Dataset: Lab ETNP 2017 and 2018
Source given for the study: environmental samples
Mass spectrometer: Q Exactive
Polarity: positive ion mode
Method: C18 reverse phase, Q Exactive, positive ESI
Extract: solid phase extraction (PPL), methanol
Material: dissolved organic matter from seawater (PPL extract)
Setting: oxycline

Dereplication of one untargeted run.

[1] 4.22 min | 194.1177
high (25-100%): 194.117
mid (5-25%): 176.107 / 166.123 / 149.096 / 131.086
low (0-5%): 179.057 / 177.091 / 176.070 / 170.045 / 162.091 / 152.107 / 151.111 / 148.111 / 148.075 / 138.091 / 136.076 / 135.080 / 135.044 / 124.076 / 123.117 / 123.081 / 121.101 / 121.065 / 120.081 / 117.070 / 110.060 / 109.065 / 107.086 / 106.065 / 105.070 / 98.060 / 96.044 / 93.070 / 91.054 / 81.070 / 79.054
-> The ion is C11H16NO2+. Confidence 1.00.
Peaks:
  79.054 C6H7+
  81.070 C6H9+
  91.054 C7H7+
  93.070 C7H9+
  96.044 C5H6NO+
  98.060 C5H8NO+
  105.070 C8H9+
  106.065 C7H8N+
  107.086 C8H11+
  109.065 C7H9O+
  110.060 C6H8NO+
  117.070 C9H9+
  120.081 C8H10N+
  121.065 C8H9O+
  121.101 C9H13+
  123.081 C8H11O+
  123.117 C9H15+
  124.076 C7H10NO+
  131.086 C10H11+
  135.044 C8H7O2+
  135.080 C9H11O+
  136.076 C8H10NO+
  138.091 C8H12NO+
  148.075 C9H10NO+
  148.111 C10H14N+
  149.096 C10H13O+
  151.111 C10H15O+
  152.107 C9H14NO+
  162.091 C10H12NO+
  166.123 C10H16NO+
  176.107 C11H14NO+
  177.091 C11H13O2+
  194.117 precursor

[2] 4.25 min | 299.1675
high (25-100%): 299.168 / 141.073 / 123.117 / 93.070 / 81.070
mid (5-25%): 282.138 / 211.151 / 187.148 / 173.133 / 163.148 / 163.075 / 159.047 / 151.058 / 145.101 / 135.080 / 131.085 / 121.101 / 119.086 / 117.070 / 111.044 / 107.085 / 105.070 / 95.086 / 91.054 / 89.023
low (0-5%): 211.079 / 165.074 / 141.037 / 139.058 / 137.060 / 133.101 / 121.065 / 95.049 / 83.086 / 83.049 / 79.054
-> Precursor ion composition C16H27O3S+; no structure assigned.
Peaks:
  79.054 C6H7+
  81.070 C6H9+
  83.049 C5H7O+
  83.086 C6H11+
  89.023 C3H5O3+
  91.054 C7H7+
  93.070 C7H9+
  95.049 C6H7O+
  95.086 C7H11+
  105.070 C8H9+
  107.085 C8H11+
  111.044 C6H7O2+
  117.070 C9H9+
  119.086 C9H11+
  121.065 C8H9O+
  121.101 C9H13+
  123.117 C9H15+
  131.085 C10H11+
  135.080 C9H11O+
  139.058 C8H11S+
  141.037 C7H9OS+
  141.073 C8H13S+
  145.101 C11H13+
  151.058 C9H11S+
  159.047 C7H11O2S+
  163.075 C10H11O2+
  163.148 C12H19+
  173.133 C13H17+
  187.148 C14H19+
  211.151 C13H23S+
  299.168 precursor

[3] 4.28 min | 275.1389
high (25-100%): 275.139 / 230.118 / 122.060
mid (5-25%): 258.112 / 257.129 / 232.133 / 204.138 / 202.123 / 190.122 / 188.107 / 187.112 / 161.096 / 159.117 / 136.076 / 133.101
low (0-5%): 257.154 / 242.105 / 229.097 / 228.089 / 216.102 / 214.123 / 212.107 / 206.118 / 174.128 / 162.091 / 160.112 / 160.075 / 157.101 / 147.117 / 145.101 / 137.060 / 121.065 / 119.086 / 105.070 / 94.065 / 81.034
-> The ion is C15H19N2O3+. Confidence 1.00.
Peaks:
  81.034 C5H5O+
  94.065 C6H8N+
  105.070 C8H9+
  119.086 C9H11+
  121.065 C8H9O+
  122.060 C7H8NO+
  133.101 C10H13+
  136.076 C8H10NO+
  137.060 C8H9O2+
  145.101 C11H13+
  147.117 C11H15+
  157.101 C12H13+
  159.117 C12H15+
  160.075 C10H10NO+
  160.112 C11H14N+
  161.096 C11H13O+
  162.091 C10H12NO+
  174.128 C12H16N+
  187.112 C13H15O+
  188.107 C12H14NO+
  190.122 C12H16NO+
  202.123 C13H16NO+
  204.138 C13H18NO+
  206.118 C12H16NO2+
  212.107 C14H14NO+
  214.123 C14H16NO+
  216.102 C13H14NO2+
  229.097 C13H13N2O2+
  230.118 C14H16NO2+
  232.133 C14H18NO2+
  257.129 C15H17N2O2+
  258.112 C15H16NO3+
  275.139 precursor

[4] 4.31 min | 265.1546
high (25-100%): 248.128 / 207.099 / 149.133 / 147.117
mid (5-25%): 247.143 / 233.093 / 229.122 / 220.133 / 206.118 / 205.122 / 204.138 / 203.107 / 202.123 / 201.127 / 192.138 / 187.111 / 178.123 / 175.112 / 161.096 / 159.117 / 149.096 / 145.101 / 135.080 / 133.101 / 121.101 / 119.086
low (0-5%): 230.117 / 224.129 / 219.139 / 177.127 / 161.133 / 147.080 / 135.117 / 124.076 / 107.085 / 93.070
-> The ion is C14H21N2O3+. Confidence 0.99.
Peaks:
  93.070 C7H9+
  107.085 C8H11+
  119.086 C9H11+
  121.101 C9H13+
  124.076 C7H10NO+
  133.101 C10H13+
  135.080 C9H11O+
  135.117 C10H15+
  145.101 C11H13+
  147.080 C10H11O+
  147.117 C11H15+
  149.096 C10H13O+
  149.133 C11H17+
  159.117 C12H15+
  161.096 C11H13O+
  161.133 C12H17+
  175.112 C12H15O+
  177.127 C12H17O+
  178.123 C11H16NO+
  187.111 C13H15O+
  192.138 C12H18NO+
  202.123 C13H16NO+
  203.107 C13H15O2+
  204.138 C13H18NO+
  205.122 C13H17O2+
  206.118 C12H16NO2+
  220.133 C13H18NO2+
  224.129 C12H18NO3+
  230.117 C14H16NO2+
  247.143 C14H19N2O2+
  248.128 C14H18NO3+

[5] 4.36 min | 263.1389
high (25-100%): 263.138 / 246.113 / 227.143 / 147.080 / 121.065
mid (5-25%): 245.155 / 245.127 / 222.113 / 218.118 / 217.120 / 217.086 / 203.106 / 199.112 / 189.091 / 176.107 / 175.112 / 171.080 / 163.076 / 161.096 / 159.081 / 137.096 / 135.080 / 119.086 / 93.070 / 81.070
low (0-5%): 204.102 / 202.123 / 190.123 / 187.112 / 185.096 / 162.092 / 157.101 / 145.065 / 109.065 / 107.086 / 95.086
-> The ion is C14H19N2O3+. Confidence 0.98.
Peaks:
  81.070 C6H9+
  93.070 C7H9+
  95.086 C7H11+
  107.086 C8H11+
  109.065 C7H9O+
  119.086 C9H11+
  121.065 C8H9O+
  135.080 C9H11O+
  137.096 C9H13O+
  145.065 C10H9O+
  147.080 C10H11O+
  157.101 C12H13+
  159.081 C11H11O+
  161.096 C11H13O+
  162.092 C10H12NO+
  163.076 C10H11O2+
  171.080 C12H11O+
  175.112 C12H15O+
  176.107 C11H14NO+
  185.096 C13H13O+
  187.112 C13H15O+
  189.091 C12H13O2+
  190.123 C12H16NO+
  202.123 C13H16NO+
  204.102 C12H14NO2+
  217.086 C13H13O3+
  218.118 C13H16NO2+
  222.113 C12H16NO3+
  246.113 C14H16NO3+
  263.138 precursor

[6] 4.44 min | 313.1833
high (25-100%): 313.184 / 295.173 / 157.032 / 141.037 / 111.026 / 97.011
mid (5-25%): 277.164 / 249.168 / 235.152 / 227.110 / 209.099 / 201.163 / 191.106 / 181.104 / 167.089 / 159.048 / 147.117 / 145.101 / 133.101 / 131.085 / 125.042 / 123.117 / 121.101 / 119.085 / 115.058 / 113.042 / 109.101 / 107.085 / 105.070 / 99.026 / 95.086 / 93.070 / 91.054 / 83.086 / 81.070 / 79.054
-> Ion formula probably C17H29O3S+. Confidence 0.85.
Peaks:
  79.054 C6H7+
  81.070 C6H9+
  83.086 C6H11+
  91.054 C7H7+
  93.070 C7H9+
  95.086 C7H11+
  97.011 C5H5S+
  99.026 C5H7S+
  105.070 C8H9+
  107.085 C8H11+
  109.101 C8H13+
  111.026 C6H7S+
  113.042 C6H9S+
  115.058 C6H11S+
  119.085 C9H11+
  121.101 C9H13+
  123.117 C9H15+
  125.042 C7H9S+
  131.085 C10H11+
  133.101 C10H13+
  141.037 C7H9OS+
  145.101 C11H13+
  147.117 C11H15+
  157.032 C7H9O2S+
  159.048 C7H11O2S+
  167.089 C10H15S+
  181.104 C11H17S+
  191.106 C12H15O2+
  201.163 C15H21+
  209.099 C12H17OS+
  227.110 C12H19O2S+
  235.152 C15H23S+
  249.168 C16H25S+
  295.173 C17H27O2S+
  313.184 precursor

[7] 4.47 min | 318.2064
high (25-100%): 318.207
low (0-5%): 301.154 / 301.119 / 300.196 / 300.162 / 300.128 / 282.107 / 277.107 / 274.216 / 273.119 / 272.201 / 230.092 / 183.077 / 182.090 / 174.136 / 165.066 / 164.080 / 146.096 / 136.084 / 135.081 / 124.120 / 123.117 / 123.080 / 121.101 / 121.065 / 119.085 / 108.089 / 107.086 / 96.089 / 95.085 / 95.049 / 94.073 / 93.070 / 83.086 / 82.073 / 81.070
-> The ion is C19H28NO3+. Confidence 0.98.
Peaks:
  81.070 C6H9+
  83.086 C6H11+
  93.070 C7H9+
  95.049 C6H7O+
  95.085 C7H11+
  107.086 C8H11+
  119.085 C9H11+
  121.065 C8H9O+
  121.101 C9H13+
  123.080 C8H11O+
  123.117 C9H15+
  135.081 C9H11O+
  146.096 C10H12N+
  272.201 C18H26NO+
  274.216 C18H28NO+
  300.196 C19H26NO2+
  318.207 precursor

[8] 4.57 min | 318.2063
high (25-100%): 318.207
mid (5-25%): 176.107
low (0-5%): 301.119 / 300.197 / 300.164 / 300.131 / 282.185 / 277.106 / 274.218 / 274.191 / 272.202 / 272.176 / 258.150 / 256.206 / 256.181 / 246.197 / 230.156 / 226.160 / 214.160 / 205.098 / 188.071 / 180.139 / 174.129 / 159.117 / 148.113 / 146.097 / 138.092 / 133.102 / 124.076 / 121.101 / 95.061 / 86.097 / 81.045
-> The ion is C19H28NO3+. Confidence 0.98.
Peaks:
  86.097 C5H12N+
  121.101 C9H13+
  124.076 C7H10NO+
  138.092 C8H12NO+
  146.097 C10H12N+
  148.113 C10H14N+
  159.117 C12H15+
  174.129 C12H16N+
  176.107 C11H14NO+
  180.139 C11H18NO+
  188.071 C11H10NO2+
  214.160 C15H20N+
  256.206 C18H26N+
  258.150 C16H20NO2+
  272.176 C18H24O2+•
  282.185 C19H24NO+
  300.197 C19H26NO2+
  318.207 precursor

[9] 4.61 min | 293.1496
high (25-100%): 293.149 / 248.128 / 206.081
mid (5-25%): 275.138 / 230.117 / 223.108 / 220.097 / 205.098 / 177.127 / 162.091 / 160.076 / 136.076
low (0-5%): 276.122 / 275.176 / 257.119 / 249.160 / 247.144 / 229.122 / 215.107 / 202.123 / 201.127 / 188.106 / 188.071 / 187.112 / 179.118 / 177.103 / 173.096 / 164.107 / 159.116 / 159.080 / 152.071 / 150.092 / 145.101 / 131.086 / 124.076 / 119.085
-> The ion is C15H21N2O4+. Confidence 0.98.
Peaks:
  119.085 C9H11+
  124.076 C7H10NO+
  136.076 C8H10NO+
  159.116 C12H15+
  160.076 C10H10NO+
  162.091 C10H12NO+
  164.107 C10H14NO+
  173.096 C12H13O+
  177.127 C12H17O+
  187.112 C13H15O+
  188.071 C11H10NO2+
  188.106 C12H14NO+
  205.098 C11H13N2O2+
  206.081 C11H12NO3+
  215.107 C14H15O2+
  220.097 C12H14NO3+
  223.108 C11H15N2O3+
  230.117 C14H16NO2+
  247.144 C14H19N2O2+
  248.128 C14H18NO3+
  293.149 precursor

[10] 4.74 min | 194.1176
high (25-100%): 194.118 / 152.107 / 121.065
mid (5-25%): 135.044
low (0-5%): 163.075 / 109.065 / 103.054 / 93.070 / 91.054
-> C11H16NO2+; most likely C11H15NO2 as [M+H]+. No structure assigned. Confidence 0.90.
Peaks:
  93.070 C7H9+
  109.065 C7H9O+
  121.065 C8H9O+
  135.044 C8H7O2+
  152.107 C9H14NO+
  163.075 C10H11O2+
  194.118 precursor
Possible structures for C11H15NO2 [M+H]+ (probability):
  N-[2-(4-hydroxyphenyl)ethyl]-N-methylacetamide, CC(=O)N(C)CCc1ccc(O)cc1 (0.36)
  something else (0.64)

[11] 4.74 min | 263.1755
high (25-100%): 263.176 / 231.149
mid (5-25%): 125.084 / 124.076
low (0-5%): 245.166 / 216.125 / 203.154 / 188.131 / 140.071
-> The ion is C15H23N2O2+. Confidence 0.98.
Peaks:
  124.076 C7H10NO+
  231.149 C14H19N2O+
  263.176 precursor

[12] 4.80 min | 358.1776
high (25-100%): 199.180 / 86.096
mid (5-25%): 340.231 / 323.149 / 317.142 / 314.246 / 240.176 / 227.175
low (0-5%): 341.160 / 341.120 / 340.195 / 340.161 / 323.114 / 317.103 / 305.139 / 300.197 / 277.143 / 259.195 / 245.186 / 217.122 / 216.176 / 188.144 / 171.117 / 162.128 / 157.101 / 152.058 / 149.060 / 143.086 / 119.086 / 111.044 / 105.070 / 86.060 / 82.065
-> Not annotated.

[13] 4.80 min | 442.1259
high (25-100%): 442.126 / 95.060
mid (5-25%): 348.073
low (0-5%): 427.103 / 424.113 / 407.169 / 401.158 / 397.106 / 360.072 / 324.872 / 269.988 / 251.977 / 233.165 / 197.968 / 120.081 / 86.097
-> Not annotated.

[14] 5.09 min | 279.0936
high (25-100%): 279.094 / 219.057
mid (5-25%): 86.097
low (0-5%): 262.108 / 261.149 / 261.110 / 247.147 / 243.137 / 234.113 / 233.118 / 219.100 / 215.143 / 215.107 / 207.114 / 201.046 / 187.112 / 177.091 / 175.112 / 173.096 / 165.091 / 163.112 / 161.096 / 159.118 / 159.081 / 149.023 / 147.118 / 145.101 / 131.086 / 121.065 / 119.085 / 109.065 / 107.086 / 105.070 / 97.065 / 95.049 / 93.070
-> Unassigned.

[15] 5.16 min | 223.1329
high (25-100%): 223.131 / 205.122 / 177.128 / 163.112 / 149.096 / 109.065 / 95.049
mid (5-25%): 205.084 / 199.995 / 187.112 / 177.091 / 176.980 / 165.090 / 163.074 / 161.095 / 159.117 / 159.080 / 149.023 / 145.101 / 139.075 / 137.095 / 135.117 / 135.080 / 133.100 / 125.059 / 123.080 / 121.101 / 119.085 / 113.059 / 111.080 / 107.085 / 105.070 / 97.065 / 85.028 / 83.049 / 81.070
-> No confident match or formula.

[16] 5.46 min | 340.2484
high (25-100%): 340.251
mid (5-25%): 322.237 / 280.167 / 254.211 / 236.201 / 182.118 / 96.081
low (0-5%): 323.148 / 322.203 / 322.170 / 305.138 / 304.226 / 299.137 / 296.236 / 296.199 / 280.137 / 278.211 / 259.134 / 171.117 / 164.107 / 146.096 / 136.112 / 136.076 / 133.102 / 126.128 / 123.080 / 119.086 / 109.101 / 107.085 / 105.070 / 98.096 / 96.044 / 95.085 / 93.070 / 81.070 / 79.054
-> No annotation.

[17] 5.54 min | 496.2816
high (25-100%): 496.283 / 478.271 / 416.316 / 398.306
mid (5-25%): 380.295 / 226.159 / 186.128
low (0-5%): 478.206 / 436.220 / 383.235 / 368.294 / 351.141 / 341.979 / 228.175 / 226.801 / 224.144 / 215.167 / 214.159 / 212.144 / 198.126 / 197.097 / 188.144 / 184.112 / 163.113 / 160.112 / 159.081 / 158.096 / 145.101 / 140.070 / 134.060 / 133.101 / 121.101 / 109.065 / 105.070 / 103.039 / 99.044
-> Precursor ion composition C26H43NO6P+; no structure assigned.
Peaks:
  109.065 C7H9O+
  121.101 C9H13+
  133.101 C10H13+
  145.101 C11H13+
  158.096 C11H12N+
  160.112 C11H14N+
  184.112 C13H14N+
  186.128 C13H16N+
  188.144 C13H18N+
  212.144 C15H18N+
  215.167 C15H21N+•
  224.144 C16H18N+
  226.159 C16H20N+
  228.175 C16H22N+
  368.294 C25H38NO+
  383.235 C21H36O4P+
  398.306 C26H40NO2+
  416.316 C26H42NO3+
  478.271 C26H41NO5P+
  496.283 precursor

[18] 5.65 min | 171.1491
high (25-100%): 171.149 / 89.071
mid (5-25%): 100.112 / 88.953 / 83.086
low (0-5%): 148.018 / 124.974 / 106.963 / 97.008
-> C9H19N2O+; most likely C9H18N2O as [M+H]+. No structure assigned. Confidence 0.93.
Peaks:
  83.086 C6H11+
  89.071 C3H9N2O+
  100.112 C6H14N+
  171.149 precursor
Possible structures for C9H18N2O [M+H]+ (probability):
  2-amino-N-cyclohexylpropanamide, CC(N)C(=O)NC1CCCCC1 (0.08)
  2-(methylamino)-N-(1-methylcyclopentyl)acetamide, CNCC(=O)NC1(C)CCCC1 (0.04)
  1-Cyclohexyl-3-ethylurea, CCNC(=O)NC1CCCCC1 (0.04)
  something else (0.84)
